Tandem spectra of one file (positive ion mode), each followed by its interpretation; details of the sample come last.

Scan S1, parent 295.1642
Abundant: 136.076 [C8H10NO+ (loss of C7H13NO3)] / 295.165 [C15H23N2O4+ (precursor)]. Less abundant: 86.098 / 120.081 [C8H10N+ (loss of C7H13NO4)] / 130.050 / 166.085 [C9H12NO2+ (loss of C6H11NO2)] / 167.089. Low abundance: 84.046 / 116.072 / 119.049 [C8H7O+ (loss of C7H16N2O3)] / 121.084 / 131.047 / 137.076 / 157.136 / 187.139 / 208.059 / 232.098 / 249.158 [C14H21N2O2+ (loss of CH2O2)] / 278.102 / 278.140 [C15H20NO4+ (loss of NH3)].
Result: Tentative: H-Tyr-Leu-OH (C15H22N2O4, [M+H]+), CC(C)CC(NC(=O)C(N)Cc1ccc(O)cc1)C(=O)O, or a close isomer. (Organic acids and derivatives > Carboxylic acids and derivatives). Observed at 2.2 min.

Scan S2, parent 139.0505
Abundant: 139.051. Less abundant: 121.040 [C6H5N2O+ (loss of H2O)]. Low abundance: 84.047 / 93.046 / 95.061 [C5H7N2+ (loss of CO2)] / 97.039 [C4H5N2O+ (loss of C2H2O)] / 97.063 / 98.978 / 121.067 / 122.048 / 122.066 / 123.150 / 137.047.
Result: [M+H]+, C6H6N2O2, O=C(O)C=Cc1c[nH]cn1, Urocanic acid [level 2] Regioisomers cannot be ruled out by MS2. Observed at 0.3 min.

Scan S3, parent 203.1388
Abundant: 86.097 [C5H12N+ (loss of C4H7NO3)] / 132.102 [C6H14NO2+ (loss of C3H5NO)]. Less abundant: 84.085 / 84.962 / 86.060 [C4H8NO+ (loss of C5H11NO2)] / 97.103 / 112.112 [C7H14N+ (loss of C2H5NO3)] / 115.980 / 116.012 / 116.974 / 123.119 / 126.058 / 158.142 / 162.989 / 174.986 / 185.975 / 195.988 / 197.110. Low abundance: 155.973 / 157.131 / 162.973 / 174.935 / 185.063.
Result: Ion C9H19N2O3+, likely [M+H]+ of C9H18N2O3; structure open. Likely class: Carboxylic acids and derivatives. Observed at 1.4 min.
Ranked candidates for C9H18N2O3 [M+H]+: 36% Ala-Ile, CCC(C)C(NC(=O)C(C)N)C(=O)O | 24% Ala-Leu, CC(C)CC(NC(=O)C(C)N)C(=O)O | 4% H-Beta-Ala-Leu-OH, CC(C)CC(NC(=O)CCN)C(=O)O | 36% other

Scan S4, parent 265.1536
Abundant: 120.082 [C8H10N+ (loss of C6H11NO3)] / 265.154 [C14H21N2O3+ (precursor)]. Less abundant: 166.047. Low abundance: 86.099 / 104.055 / 121.042 / 121.066 / 121.085 / 134.094 / 147.094 / 157.125 / 219.120 / 238.077 / 243.137.
Result: Ion C14H21N2O3+, likely [M+H]+ of C14H20N2O3; structure open. Likely class: Carboxylic acids and derivatives. Observed at 2.2 min.
Ranked candidates for C14H20N2O3 [M+H]+: 14% Phenylalanylvaline, CC(C)C(NC(=O)C(N)Cc1ccccc1)C(=O)O | 86% other

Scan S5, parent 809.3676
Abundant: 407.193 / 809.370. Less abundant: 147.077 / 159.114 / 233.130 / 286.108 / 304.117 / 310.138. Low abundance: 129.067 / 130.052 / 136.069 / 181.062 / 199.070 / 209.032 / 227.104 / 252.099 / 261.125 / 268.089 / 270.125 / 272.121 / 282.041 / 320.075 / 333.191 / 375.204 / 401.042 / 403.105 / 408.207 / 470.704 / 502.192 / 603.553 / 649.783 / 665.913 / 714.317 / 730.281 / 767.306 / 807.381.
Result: No confident match or formula. Observed at 2.3 min.

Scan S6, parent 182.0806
Abundant: 136.076 [C8H10NO+ (loss of CH2O2)] / 165.054 [C9H9O3+ (loss of NH3)] / 182.080 [C9H12NO3+ (precursor)]. Less abundant: 119.050 [C8H7O+ (loss of CH5NO2)] / 123.044 [C7H7O2+ (loss of C2H5NO)] / 147.045 [C9H7O2+ (loss of H2O + NH3)]. Low abundance: 137.080 / 166.057.
Result: [M+H]+, C9H11NO3, NC(Cc1ccc(O)cc1)C(=O)O, Tyrosine [level 2]. (Organic acids and derivatives > Carboxylic acids and derivatives). Observed at 0.3 min.

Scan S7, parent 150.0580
Abundant: 150.058 [C5H12NO2S+ (precursor)]. Less abundant: 104.053 [C4H10NS+ (loss of CH2O2)] / 133.031 [C5H9O2S+ (loss of NH3)]. Low abundance: 87.028 / 102.055 [C4H8NO2+ (loss of CH4S)] / 105.052.
Result: [M+H]+ of C5H11NO2S: Methionine, CSCCC(N)C(=O)O. Likely class: Carboxylic acids and derivatives. Observed at 0.3 min.
Ranked candidates for C5H11NO2S [M+H]+: 91% Methionine, CSCCC(N)C(=O)O | 9% other

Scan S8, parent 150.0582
Abundant: 104.054 [C4H10NS+ (loss of CH2O2)] / 133.032 [C5H9O2S+ (loss of NH3)] / 150.058 [C5H12NO2S+ (precursor)]. Low abundance: 102.057 / 131.054.
Result: [M+H]+ of C5H11NO2S: Methionine, CSCCC(N)C(=O)O. Likely class: Carboxylic acids and derivatives. Observed at 0.3 min.
Ranked candidates for C5H11NO2S [M+H]+: 91% Methionine, CSCCC(N)C(=O)O | 9% other

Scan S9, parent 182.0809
Abundant: 136.076 [C8H10NO+ (loss of CH2O2)] / 165.054 [C9H9O3+ (loss of NH3)] / 182.080 [C9H12NO3+ (precursor)]. Less abundant: 119.050 [C8H7O+ (loss of CH5NO2)] / 123.044 [C7H7O2+ (loss of C2H5NO)] / 147.046. Low abundance: 91.055 / 137.079 / 166.057.
Result: [M+H]+, C9H11NO3, NC(Cc1ccc(O)cc1)C(=O)O, Tyrosine [level 2]. Observed at 0.3 min.

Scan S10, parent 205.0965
Abundant: 188.070 [C11H10NO2+ (loss of NH3)]. Less abundant: 146.060 [C9H8NO+ (loss of C2H5NO)] / 205.096 [C11H13N2O2+ (precursor)]. Low abundance: 118.065 [C8H8N+ (loss of C3H5NO2)] / 144.081 [C10H10N+ (loss of CH3NO2)] / 159.092 [C10H11N2+ (loss of CH2O2)] / 189.073.
Result: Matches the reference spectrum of Tryptophan. Formula C11H12N2O2, ion [M+H]+, structure NC(Cc1c[nH]c2ccccc12)C(=O)O. Could also be O=C(O)CNCc1c[nH]c2ccccc12. Observed at 1.9 min.

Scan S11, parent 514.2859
Abundant: 514.288 [C23H40N5O8+ (precursor)]. Less abundant: 155.084 / 284.123 [C12H18N3O5+] / 415.217 [C18H31N4O7+ (loss of C5H9NO)]. Low abundance: 86.099 / 126.056 [C6H8NO2+] / 127.087 [C6H11N2O+] / 132.102 [C6H14NO2+] / 141.067 / 159.112 [C7H15N2O2+] / 169.092 / 169.131 / 173.092 [C7H13N2O3+] / 185.085 / 197.129 [C10H17N2O2+] / 200.140 / 205.099 / 212.143 [C15H18N+] / 215.133 / 243.133 [C11H19N2O4+] / 254.151 / 257.137 [C13H21O5+] / 285.124 / 287.141 / 289.176 [C13H25N2O5+] / 302.130 [C7H20N5O8+] / 318.163 [C8H24N5O8+ (loss of C15H16)] / 323.151 / 355.196 [C16H27N4O5+ (loss of C7H13NO3)] / 357.130 [C15H21N2O8+ (loss of C8H19N3)] / 383.195 / 397.214 / 399.182 / 416.223 / 475.734 / 512.281.
Result: Ion C23H40N5O8+, likely [M+H]+ of C23H39N5O8; structure open. Observed at 2.5 min.

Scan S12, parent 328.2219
Abundant: 328.222 [C16H30N3O4+ (precursor)]. Less abundant: 116.071 [C5H10NO2+] / 120.081 [C8H10N+] / 168.140 / 185.164 [C10H21N2O+ (loss of C6H9NO3)] / 213.159 [C11H21N2O2+ (loss of C5H9NO2)]. Low abundance: 84.088 / 86.094 / 88.039 [C3H6NO2+] / 113.108 [C6H13N2+] / 114.092 [C6H12NO+] / 121.082 / 136.077 / 166.061 [C7H8N3O2+ (loss of C9H22O2)] / 169.104 / 175.116 / 182.080 [C9H12NO3+ (loss of C7H18N2O)] / 183.147 / 190.050 / 194.120 / 195.153 / 196.131 / 211.144 [C11H19N2O2+ (loss of C5H11NO2)] / 213.126 [C13H15N3+•] / 214.120 / 214.162 / 215.139 [C10H19N2O3+ (loss of C6H11NO)] / 216.061 / 216.139 [C14H18NO+ (loss of C2H12N2O3)] / 229.155 [C11H21N2O3+ (loss of C5H9NO)] / 244.130 [C10H18N3O4+ (loss of C6H12)] / 247.112 / 280.163 / 311.102 / 326.204 / 326.668.
Result: Ion C16H30N3O4+, likely [M+H]+ of C16H29N3O4; structure open. Observed at 2.3 min.
Ranked candidates for C16H29N3O4 [M+H]+: 6% Leu-Val-Pro, CC(C)CC(N)C(=O)NC(C(=O)N1CCCC1C(=O)O)C(C)C | 6% Ile-Val-Pro, CCC(C)C(N)C(=O)NC(C(=O)N1CCCC1C(=O)O)C(C)C | 88% other

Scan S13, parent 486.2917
Abundant: 215.138 [C10H19N2O3+] / 486.292 [C22H40N5O7+ (precursor)]. Less abundant: 216.141 / 302.170 [C13H24N3O5+ (loss of C9H16N2O2)] / 468.281 [C22H38N5O6+ (loss of H2O)]. Low abundance: 157.098 [C7H13N2O2+] / 157.133 [C8H17N2O+] / 185.092 [C8H13N2O3+] / 185.128 [C9H17N2O2+] / 272.158 [C12H22N3O4+] / 284.161 [C13H22N3O4+] / 303.174.
Result: Ion C22H40N5O7+, likely [M+H]+ of C22H39N5O7; structure open. Likely class: Polypeptides. Observed at 2.4 min.
Ranked candidates for C22H39N5O7 [M+H]+: 9% CC(C)CC(N)C(=O)NC(C)C(=O)NC(CO)C(=O)N1CCCC1C(=O)NC(C(=O)O)C(C)C (in silico) | 3% CC(C)CC(NC(=O)C(C)N)C(=O)NC(CO)C(=O)N1CCCC1C(=O)NC(C(=O)O)C(C)C (in silico) | 88% other

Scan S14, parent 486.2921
Abundant: 215.139 [C10H19N2O3+] / 486.292 [C22H40N5O7+ (precursor)]. Less abundant: 157.097 [C7H13N2O2+] / 157.133 [C8H17N2O+] / 185.092 [C8H13N2O3+] / 185.128 [C9H17N2O2+] / 302.169 [C13H24N3O5+ (loss of C9H16N2O2)] / 468.276. Low abundance: 86.097 [C5H12N+] / 183.114 [C9H15N2O2+] / 216.139 [C14H18NO+] / 228.135 / 243.133 [C11H19N2O4+] / 261.144 [C11H21N2O5+] / 272.158 [C7H22N5O6+] / 284.160 [C13H22N3O4+] / 303.167 / 340.153 / 357.170.
Result: Ion C22H40N5O7+, likely [M+H]+ of C22H39N5O7; structure open. Likely class: Polypeptides. Observed at 2.5 min.
Ranked candidates for C22H39N5O7 [M+H]+: 9% CC(C)CC(N)C(=O)NC(C)C(=O)NC(CO)C(=O)N1CCCC1C(=O)NC(C(=O)O)C(C)C (in silico) | 3% CC(C)CC(NC(=O)C(C)N)C(=O)NC(CO)C(=O)N1CCCC1C(=O)NC(C(=O)O)C(C)C (in silico) | 88% other

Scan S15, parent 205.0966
Abundant: 188.070 [C11H10NO2+ (loss of NH3)]. Less abundant: 146.060 [C9H8NO+ (loss of C2H5NO)] / 205.096 [C11H13N2O2+ (precursor)]. Low abundance: 118.066 [C8H8N+ (loss of C3H5NO2)] / 144.082 [C10H10N+ (loss of CH3NO2)] / 159.092 [C10H11N2+ (loss of CH2O2)] / 189.073.
Result: Level 2: Tryptophan | C11H12N2O2 | [M+H]+ | NC(Cc1c[nH]c2ccccc12)C(=O)O Ambiguous: O=C(O)CNCc1c[nH]c2ccccc12 fits too. (Organoheterocyclic compounds / Indoles and derivatives). Observed at 1.8 min.

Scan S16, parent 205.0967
Abundant: 188.070 [C11H10NO2+ (loss of NH3)]. Less abundant: 146.060 [C9H8NO+ (loss of C2H5NO)] / 205.096 [C11H13N2O2+ (precursor)]. Low abundance: 118.066 [C8H8N+ (loss of C3H5NO2)] / 144.080 [C10H10N+ (loss of CH3NO2)] / 159.092 [C10H11N2+ (loss of CH2O2)] / 189.074.
Result: [M+H]+ of Tryptophan (C11H12N2O2); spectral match. NC(Cc1c[nH]c2ccccc12)C(=O)O Alternative with the same formula: O=C(O)CNCc1c[nH]c2ccccc12. Belongs to Organoheterocyclic compounds > Indoles and derivatives. Observed at 1.8 min.

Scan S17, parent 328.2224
Abundant: 213.159 [C11H21N2O2+ (loss of C5H9NO2)] / 328.222 [C16H30N3O4+ (precursor)]. Less abundant: 86.098 / 116.071 [C5H10NO2+] / 215.136 / 229.155 [C11H21N2O3+ (loss of C5H9NO)]. Low abundance: 87.101 / 100.077 / 114.063 / 120.084 / 136.075 [C8H10NO+ (loss of C8H20N2O3)] / 154.120 / 167.153 [C10H19N2+ (loss of C6H11NO4)] / 168.137 / 182.051 / 185.162 / 196.132 [C11H18NO2+ (loss of C5H12N2O2)] / 197.130 / 208.026 / 211.143 [C11H19N2O2+ (loss of C5H11NO2)] / 212.092 [C10H14NO4+ (loss of C6H16N2)] / 214.163 / 216.139 / 230.158 / 311.197 [C16H27N2O4+ (loss of NH3)].
Result: Ion C16H30N3O4+, likely [M+H]+ of C16H29N3O4; structure open. Observed at 2.5 min.
Ranked candidates for C16H29N3O4 [M+H]+: 6% Leu-Val-Pro, CC(C)CC(N)C(=O)NC(C(=O)N1CCCC1C(=O)O)C(C)C | 4% Ile-Val-Pro, CCC(C)C(N)C(=O)NC(C(=O)N1CCCC1C(=O)O)C(C)C | 3% Val-Leu-Pro, CC(C)CC(NC(=O)C(N)C(C)C)C(=O)N1CCCC1C(=O)O | 87% other

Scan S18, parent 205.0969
Abundant: 188.070 [C11H10NO2+ (loss of NH3)]. Less abundant: 118.065 [C8H8N+ (loss of C3H5NO2)] / 146.060 [C9H8NO+ (loss of C2H5NO)] / 205.098 [C11H13N2O2+ (precursor)]. Low abundance: 132.082 / 144.081 [C10H10N+ (loss of CH3NO2)] / 159.090 / 170.059 / 189.073.
Result: Level 2: Tryptophan | C11H12N2O2 | [M+H]+ | NC(Cc1c[nH]c2ccccc12)C(=O)O Could also be O=C(O)CNCc1c[nH]c2ccccc12. Observed at 1.8 min.

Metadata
Species: Mus musculus
MS platform: maXis
Run details: method: reverse phase C18, ESI positive, maXis Impact HD; strain: C57Bl/6; treatment: high-fat diet; time: 11 months; antibiotics: none; extract: ethanol-water (9:1); health: Colon, NASH, obese; material: feces
Study: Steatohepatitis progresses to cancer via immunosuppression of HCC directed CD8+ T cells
